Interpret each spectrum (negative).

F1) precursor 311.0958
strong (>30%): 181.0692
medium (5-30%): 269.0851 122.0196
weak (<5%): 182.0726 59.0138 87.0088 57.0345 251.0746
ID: Formula C15H20O5S ([M-H]-), rings plus double bonds: 6. No structure assigned. Collision energy 27.5.
Peak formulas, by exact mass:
- 181.0692 C10H13OS-
- 269.0851 C13H17O4S- (C2H2O lost)

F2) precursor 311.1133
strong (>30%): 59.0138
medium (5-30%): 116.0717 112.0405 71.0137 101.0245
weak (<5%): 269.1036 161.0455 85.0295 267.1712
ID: C15H19O7-; most likely C15H20O7 as [M-H]-. No structure assigned. Collision energy 27.5.
Possible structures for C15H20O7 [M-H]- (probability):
- CC(=O)OCC1OC(OCc2ccccc2)C(O)C(O)C1O, p=0.20
- something else, p=0.80
Peak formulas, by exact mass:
- 59.0138 C2H3O2-
- 71.0137 C3H3O2-
- 101.0245 C4H5O3-
- 269.1036 C13H17O6- (C2H2O lost)

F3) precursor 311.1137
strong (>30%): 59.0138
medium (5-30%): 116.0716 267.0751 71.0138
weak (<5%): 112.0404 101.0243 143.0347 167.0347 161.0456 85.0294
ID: C15H19O7-; most likely C15H20O7 as [M-H]-. No structure assigned. Collision energy 27.5.
Possible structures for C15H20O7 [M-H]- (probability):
- CC(=O)OCC1OC(OCc2ccccc2)C(O)C(O)C1O, p=0.20
- something else, p=0.80
Peak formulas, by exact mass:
- 59.0138 C2H3O2-
- 71.0138 C3H3O2-
- 101.0243 C4H5O3-

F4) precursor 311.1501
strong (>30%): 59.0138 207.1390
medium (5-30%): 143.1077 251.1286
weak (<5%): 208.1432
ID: C16H23O6-; most likely C16H24O6 as [M-H]-. No structure assigned. Collision energy 27.5.
Peak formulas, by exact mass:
- 59.0138 C2H3O2-
- 143.1077 C8H15O2-
- 207.1390 C13H19O2-
- 251.1286 C14H19O4- (C2H4O2 lost)

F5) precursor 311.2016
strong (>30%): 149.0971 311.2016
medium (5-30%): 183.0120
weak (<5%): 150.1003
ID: C21H27O2-; most likely C21H28O2 as [M-H]-. No structure assigned. Class: Benzene and substituted derivatives. Collision energy 27.5.
Possible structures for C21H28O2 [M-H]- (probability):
- 4-tert-butyl-2-[(5-tert-butyl-2-hydroxyphenyl)methyl]phenol, CC(C)(C)c1ccc(O)c(Cc2cc(C(C)(C)C)ccc2O)c1, p=0.13
- Cc1ccc(C(C)C)c(O)c1Cc1c(C)ccc(C(C)C)c1O, p=0.09
- 2-tert-butyl-6-[(3-tert-butyl-2-hydroxyphenyl)methyl]phenol, CC(C)(C)c1cccc(Cc2cccc(C(C)(C)C)c2O)c1O, p=0.05
- 4-butan-2-yl-2-[(5-butan-2-yl-2-hydroxyphenyl)methyl]phenol, CCC(C)c1ccc(O)c(Cc2cc(C(C)CC)ccc2O)c1, p=0.04
- Cc1cc(Cc2cc(C)c(C(C)C)cc2O)c(O)cc1C(C)C, p=0.03
- something else, p=0.66
Peak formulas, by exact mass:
- 149.0971 C10H13O-
- 311.2016 precursor

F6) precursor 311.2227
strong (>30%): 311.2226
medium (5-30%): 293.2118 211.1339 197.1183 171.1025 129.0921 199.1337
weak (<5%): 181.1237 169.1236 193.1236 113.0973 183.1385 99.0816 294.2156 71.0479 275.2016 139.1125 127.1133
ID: Level 3: related to FA 18:2;O, with +O (+15.9949 Da). Ion C18H31O4-, neutral C18H32O4. The formula is firmer than the structure. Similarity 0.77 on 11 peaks. Collision energy 27.5.
Peak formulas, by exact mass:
- 113.0973 C7H13O-
- 129.0921 C7H13O2-
- 169.1236 C10H17O2-
- 171.1025 C9H15O3-
- 181.1237 C11H17O2-
- 183.1385 C11H19O2-
- 193.1236 C12H17O2-
- 197.1183 C11H17O3-
- 199.1337 C11H19O3-
- 211.1339 C12H19O3-
- 275.2016 C18H27O2- (2 H2O lost)
- 293.2118 C18H29O3- (H2O lost)
- 311.2226 precursor

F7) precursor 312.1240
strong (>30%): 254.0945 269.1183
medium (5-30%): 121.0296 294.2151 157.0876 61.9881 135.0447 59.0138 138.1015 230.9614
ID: C18H18NO4-; most likely C18H19NO4 as [M-H]-. No structure assigned. Collision energy 27.5.
Peak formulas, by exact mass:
- 59.0138 C2H3O2-
- 121.0296 C7H5O2-
- 135.0447 C8H7O2-
- 157.0876 C8H13O3-
- 254.0945 C16H14O3-•
- 269.1183 C17H17O3- (HNCO lost)

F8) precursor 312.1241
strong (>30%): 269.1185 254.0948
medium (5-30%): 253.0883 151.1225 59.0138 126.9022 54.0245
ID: C18H18NO4-; most likely C18H19NO4 as [M-H]-. No structure assigned. Collision energy 27.5.
Peak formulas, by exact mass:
- 59.0138 C2H3O2-
- 254.0948 C16H14O3-•
- 269.1185 C17H17O3- (HNCO lost)

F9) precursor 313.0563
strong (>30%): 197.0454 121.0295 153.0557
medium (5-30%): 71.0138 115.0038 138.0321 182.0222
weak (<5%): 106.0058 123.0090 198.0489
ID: C13H13O9-; most likely C13H14O9 as [M-H]-. No structure assigned. Class: Benzene and substituted derivatives. Collision energy 27.5.
Possible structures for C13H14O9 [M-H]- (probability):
- COc1cc(C(=O)OC(CC(=O)O)C(=O)O)cc(OC)c1O (in silico), p=0.22
- something else, p=0.78
Peak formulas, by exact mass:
- 71.0138 C3H3O2-
- 115.0038 C4H3O4-
- 121.0295 C7H5O2-
- 153.0557 C8H9O3-
- 197.0454 C9H9O5-

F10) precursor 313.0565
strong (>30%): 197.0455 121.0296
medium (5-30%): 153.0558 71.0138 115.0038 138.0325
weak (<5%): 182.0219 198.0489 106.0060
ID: C13H13O9-; most likely C13H14O9 as [M-H]-. No structure assigned. Class: Benzene and substituted derivatives. Collision energy 27.5.
Possible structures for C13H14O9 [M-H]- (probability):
- COc1cc(C(=O)OC(CC(=O)O)C(=O)O)cc(OC)c1O (in silico), p=0.22
- something else, p=0.78
Peak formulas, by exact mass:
- 71.0138 C3H3O2-
- 115.0038 C4H3O4-
- 121.0296 C7H5O2-
- 153.0558 C8H9O3-
- 197.0455 C9H9O5-

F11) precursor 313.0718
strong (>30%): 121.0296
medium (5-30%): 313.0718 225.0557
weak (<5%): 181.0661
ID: C17H13O6-; most likely C17H14O6 as [M-H]-. No structure assigned. Collision energy 27.5.
Peak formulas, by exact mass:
- 121.0296 C7H5O2-
- 181.0661 C13H9O-
- 225.0557 C14H9O3- (C3H4O3 lost)
- 313.0718 precursor

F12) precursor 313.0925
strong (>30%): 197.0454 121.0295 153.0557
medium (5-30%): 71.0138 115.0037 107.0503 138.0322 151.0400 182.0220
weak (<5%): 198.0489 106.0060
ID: Tentative composition C14H17O8-. Collision energy 27.5.
Peak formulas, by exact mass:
- 71.0138 C3H3O2-
- 107.0503 C7H7O-
- 115.0037 C4H3O4-
- 121.0295 C7H5O2-
- 151.0400 C8H7O3-
- 153.0557 C8H9O3-
- 197.0454 C9H9O5-

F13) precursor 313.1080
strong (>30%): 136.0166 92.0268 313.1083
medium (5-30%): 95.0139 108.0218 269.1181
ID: C18H17O5-; most likely C18H18O5 as [M-H]-. No structure assigned. Collision energy 27.5.
Possible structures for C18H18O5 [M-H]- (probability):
- COc1ccc(C=CCOC(=O)c2ccc(O)cc2)cc1OC (in silico), p=0.11
- something else, p=0.89
Peak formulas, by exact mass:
- 92.0268 C6H4O-•
- 95.0139 C5H3O2-
- 108.0218 C6H4O2-•
- 136.0166 C7H4O3-•
- 269.1181 C17H17O3- (CO2 lost)
- 313.1083 precursor

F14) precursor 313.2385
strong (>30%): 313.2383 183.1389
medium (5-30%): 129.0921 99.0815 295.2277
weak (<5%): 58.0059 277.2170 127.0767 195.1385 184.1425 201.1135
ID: FA 18:1;O2, C18H34O4, [M-H]- (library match). The places of the oxygens and of any double bond are not determined. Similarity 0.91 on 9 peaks. Collision energy 27.5.
Peak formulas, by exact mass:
- 99.0815 C6H11O-
- 127.0767 C7H11O2-
- 129.0921 C7H13O2-
- 183.1389 C11H19O2-
- 195.1385 C12H19O2-
- 277.2170 C18H29O2- (2 H2O lost)
- 295.2277 C18H31O3- (H2O lost)
- 313.2383 precursor

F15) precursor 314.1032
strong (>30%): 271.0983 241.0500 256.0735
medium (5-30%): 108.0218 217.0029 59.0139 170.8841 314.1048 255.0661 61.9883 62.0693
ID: Tentative composition C17H16NO5-. Collision energy 27.5.
Peak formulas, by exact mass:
- 59.0139 C2H3O2-
- 108.0218 C6H4O2-•
- 241.0500 C14H9O4- (C3H7NO lost)
- 255.0661 C15H11O4- (C2H5NO lost)
- 256.0735 C15H12O4-•
- 271.0983 C16H15O4- (HNCO lost)
- 314.1048 precursor

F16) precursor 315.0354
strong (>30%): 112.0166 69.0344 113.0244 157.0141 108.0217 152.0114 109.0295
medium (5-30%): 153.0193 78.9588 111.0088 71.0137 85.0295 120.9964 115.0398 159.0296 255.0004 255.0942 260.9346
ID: Ion C12H11O10-. It halves on fragmentation, so it may be [2M-H]- of C6H6O5. Collision energy 27.5.
Peak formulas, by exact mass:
- 69.0344 C4H5O-
- 71.0137 C3H3O2-
- 85.0295 C4H5O2-
- 108.0217 C6H4O2-•
- 109.0295 C6H5O2-
- 111.0088 C5H3O3-
- 112.0166 C5H4O3-•
- 113.0244 C5H5O3-
- 115.0398 C5H7O3-
- 152.0114 C7H4O4-•
- 153.0193 C7H5O4-
- 157.0141 C6H5O5-
- 159.0296 C6H7O5-

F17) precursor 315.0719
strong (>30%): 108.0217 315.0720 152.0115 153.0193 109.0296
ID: C13H15O9-; most likely C13H16O9 as [M-H]-. No structure assigned. Collision energy 27.5.
Possible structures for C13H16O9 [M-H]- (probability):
- gentisic acid 5-O-beta-glucoside, O=C(O)c1cc(OC2OC(CO)C(O)C(O)C2O)ccc1O, p=0.15
- Protocatechuic acid 4-O-beta-glucoside, O=C(O)c1ccc(OC2OC(CO)C(O)C(O)C2O)c(O)c1, p=0.04
- 2,3-dihydroxybenzoic acid 3-O-glucoside, O=C(O)c1cccc(OC2OC(CO)C(O)C(O)C2O)c1O, p=0.03
- 2,5-dihydroxybenzoic acid 2-O-glucoside, O=C(O)c1cc(O)ccc1OC1OC(CO)C(O)C(O)C1O, p=0.03
- something else, p=0.75
Peak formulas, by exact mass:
- 108.0217 C6H4O2-•
- 109.0296 C6H5O2-
- 152.0115 C7H4O4-•
- 153.0193 C7H5O4-
- 315.0720 precursor

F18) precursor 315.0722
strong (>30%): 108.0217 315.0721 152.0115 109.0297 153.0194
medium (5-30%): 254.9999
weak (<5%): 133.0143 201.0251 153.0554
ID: C13H15O9-; most likely C13H16O9 as [M-H]-. No structure assigned. Class: Organooxygen compounds. Collision energy 27.5.
Possible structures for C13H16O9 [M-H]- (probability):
- gentisic acid 5-O-beta-glucoside, O=C(O)c1cc(OC2OC(CO)C(O)C(O)C2O)ccc1O, p=0.15
- Protocatechuic acid 4-O-beta-glucoside, O=C(O)c1ccc(OC2OC(CO)C(O)C(O)C2O)c(O)c1, p=0.04
- 2,3-dihydroxybenzoic acid 3-O-glucoside, O=C(O)c1cccc(OC2OC(CO)C(O)C(O)C2O)c1O, p=0.03
- 2,5-dihydroxybenzoic acid 2-O-glucoside, O=C(O)c1cc(O)ccc1OC1OC(CO)C(O)C(O)C1O, p=0.03
- something else, p=0.75
Peak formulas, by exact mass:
- 108.0217 C6H4O2-•
- 109.0297 C6H5O2-
- 133.0143 C4H5O5-
- 152.0115 C7H4O4-•
- 153.0194 C7H5O4-
- 201.0251 C4H9O9-
- 315.0721 precursor

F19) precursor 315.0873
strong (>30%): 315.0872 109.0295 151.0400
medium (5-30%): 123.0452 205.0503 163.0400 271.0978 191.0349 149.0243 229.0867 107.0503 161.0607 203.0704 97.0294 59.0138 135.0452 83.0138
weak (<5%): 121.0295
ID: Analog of epicatechin (Oc1cc(O)c2c(c1)OC(c1ccc(O)c(O)c1)C(O)C2); mass difference +26.0157, +C2H2. Formula C17H16O6, [M-H]-. Probably C2H2 more (two carbons and a double bond); the site is not known. Treat the relationship as a lead only. Collision energy 27.5.
Peak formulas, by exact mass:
- 83.0138 C4H3O2-
- 97.0294 C5H5O2-
- 107.0503 C7H7O-
- 109.0295 C6H5O2-
- 121.0295 C7H5O2-
- 123.0452 C7H7O2-
- 135.0452 C8H7O2-
- 149.0243 C8H5O3-
- 151.0400 C8H7O3-
- 161.0607 C10H9O2-
- 163.0400 C9H7O3-
- 191.0349 C10H7O4-
- 205.0503 C11H9O4-
- 229.0867 C14H13O3- (C3H2O3 lost)
- 271.0978 C16H15O4- (CO2 lost)
- 315.0872 precursor

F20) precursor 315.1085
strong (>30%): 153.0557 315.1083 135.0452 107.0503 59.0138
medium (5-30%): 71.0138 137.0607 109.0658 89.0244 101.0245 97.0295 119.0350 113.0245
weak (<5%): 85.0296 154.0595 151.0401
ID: C14H19O8-; most likely C14H20O8 as [M-H]-. No structure assigned. Class: Organooxygen compounds. Collision energy 27.5.
Peak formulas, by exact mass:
- 59.0138 C2H3O2-
- 71.0138 C3H3O2-
- 85.0296 C4H5O2-
- 89.0244 C3H5O3-
- 97.0295 C5H5O2-
- 101.0245 C4H5O3-
- 107.0503 C7H7O-
- 109.0658 C7H9O-
- 113.0245 C5H5O3-
- 119.0350 C4H7O4-
- 135.0452 C8H7O2-
- 137.0607 C8H9O2-
- 153.0557 C8H9O3-
- 315.1083 precursor

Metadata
Species named by the depositors: Stemona japonica
Mass spectrometer: Q Exactive
Study: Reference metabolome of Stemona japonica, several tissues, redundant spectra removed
